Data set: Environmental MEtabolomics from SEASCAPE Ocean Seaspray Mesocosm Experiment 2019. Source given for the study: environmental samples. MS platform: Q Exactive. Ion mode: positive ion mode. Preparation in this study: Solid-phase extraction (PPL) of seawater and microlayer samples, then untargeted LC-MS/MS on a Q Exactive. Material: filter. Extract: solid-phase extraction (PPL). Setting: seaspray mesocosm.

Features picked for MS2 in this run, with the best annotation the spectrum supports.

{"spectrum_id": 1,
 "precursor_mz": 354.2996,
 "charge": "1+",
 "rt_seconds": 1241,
 "peaks": [[268.2268,1.00,"C16H30NO2+ (loss of C5H10O)"],[130.1589,0.59,"C8H20N+"],[212.1644,0.38,"C12H22NO2+"],[127.0753,0.13,"C7H11O2+"],[298.2380,0.13,"C17H32NO3+ (loss of C4H8)"],[169.0858,0.12,"C9H13O3+"],[240.2318,0.11,"C15H30NO+"],[156.1017,0.05,"C8H14NO2+"],[156.1388,0.05,"C9H18NO+"],[57.0697,0.05,"C4H9+"]]}
Call: Ion C21H40NO3+, likely [M+H]+ of C21H39NO3; structure open. Confidence 0.86.

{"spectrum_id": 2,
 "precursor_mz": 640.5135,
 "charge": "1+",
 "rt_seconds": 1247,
 "peaks": [[193.1582,1.00,"C13H21O+"],[175.1477,0.65,"C13H19+"],[135.1165,0.46,"C10H15+"],[133.1006,0.20,"C10H13+"],[346.2073,0.10],[119.0852,0.09,"C9H11+"],[107.0851,0.06,"C8H11+"],[121.1008,0.06,"C9H13+"],[345.2025,0.06],[191.1794,0.06,"C14H23+"]]}
Call: Precursor ion composition C37H70NO7+; no structure assigned.

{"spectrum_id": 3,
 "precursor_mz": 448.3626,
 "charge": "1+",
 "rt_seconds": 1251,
 "peaks": [[171.1374,1.00,"C10H19O2+"],[286.1798,0.09],[139.0758,0.08,"C8H11O2+"],[434.0714,0.06],[184.0678,0.06],[423.3788,0.06],[432.3509,0.05]]}
Call: The ion is C24H50NO6+. Confidence 0.99.

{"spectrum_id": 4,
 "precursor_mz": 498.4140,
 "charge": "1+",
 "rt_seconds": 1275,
 "peaks": [[193.1582,1.00,"C13H21O+"],[175.1475,0.57,"C13H19+"],[135.1163,0.23,"C10H15+"],[133.1009,0.13,"C10H13+"],[111.1161,0.12,"C8H15+"],[129.1269,0.05,"C8H17O+"]]}
Call: Tentative composition C29H56NO5+. Confidence 0.51.

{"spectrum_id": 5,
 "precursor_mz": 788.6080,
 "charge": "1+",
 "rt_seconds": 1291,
 "peaks": [[89.0594,1.00,"C4H9O2+"],[133.0857,0.45,"C6H13O3+"],[85.1008,0.22,"C6H13+"],[71.0852,0.21,"C5H11+"],[87.0435,0.14,"C4H7O2+"],[57.0697,0.13,"C4H9+"],[117.0903,0.11,"C6H13O2+"],[97.1005,0.10,"C7H13+"],[177.1113,0.10,"C8H17O4+"],[107.0693,0.08,"C4H11O3+"]]}
Call: Ion C40H86NO13+, likely [M+NH4]+ of C40H82O13; structure open. Likely class: Organooxygen compounds. Confidence 0.95.
Candidates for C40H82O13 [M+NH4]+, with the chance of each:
  CCCCCCCCCCCCCCCCOCCOCCOCCOCCOCCOCCOCCOCCOCCOCCOCCOCCO 30%
  none of these 70%

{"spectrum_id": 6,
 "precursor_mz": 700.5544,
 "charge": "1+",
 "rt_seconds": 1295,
 "peaks": [[89.0594,1.00,"C4H9O2+"],[133.0858,0.48,"C6H13O3+"],[71.0852,0.23,"C5H11+"],[85.1008,0.19,"C6H13+"],[57.0696,0.12,"C4H9+"],[87.0435,0.09,"C4H7O2+"],[97.1005,0.07,"C7H13+"],[107.0699,0.07,"C4H11O3+"],[177.1112,0.06,"C8H17O4+"],[83.0850,0.06,"C6H11+"]]}
Call: Ion C36H78NO11+, likely [M+NH4]+ of C36H74O11; structure open. Likely class: Organooxygen compounds. Confidence 0.96.
Candidates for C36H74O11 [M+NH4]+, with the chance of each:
  CCCCCCCCCCCCCCCCOCCOCCOCCOCCOCCOCCOCCOCCOCCOCCO 51%
  none of these 49%

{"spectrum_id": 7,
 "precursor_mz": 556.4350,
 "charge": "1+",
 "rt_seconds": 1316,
 "peaks": [[193.1583,1.00,"C13H21O+"],[175.1478,0.73,"C13H19+"],[285.2208,0.54,"C20H29O+"],[163.1114,0.38,"C11H15O+"],[135.1165,0.32,"C10H15+"],[133.1008,0.19,"C10H13+"],[257.2266,0.14,"C19H29+"],[464.3532,0.14],[119.0854,0.14,"C9H11+"],[187.1470,0.13,"C14H19+"]]}
Call: The ion is C35H58NO4+. Confidence 0.95.

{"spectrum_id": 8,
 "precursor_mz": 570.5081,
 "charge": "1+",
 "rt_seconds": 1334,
 "peaks": [[193.1581,1.00,"C13H21O+"],[175.1477,0.74,"C13H19+"],[135.1164,0.30,"C10H15+"],[133.1006,0.17,"C10H13+"],[119.0850,0.07,"C9H11+"],[107.0855,0.05,"C8H11+"],[394.6504,0.03],[219.1734,0.03],[331.0367,0.02],[60.0236,0.02]]}
Call: C34H68NO5+ fits the precursor and fragments; [M+NH4]+ of C34H64O5. Structure not assigned.
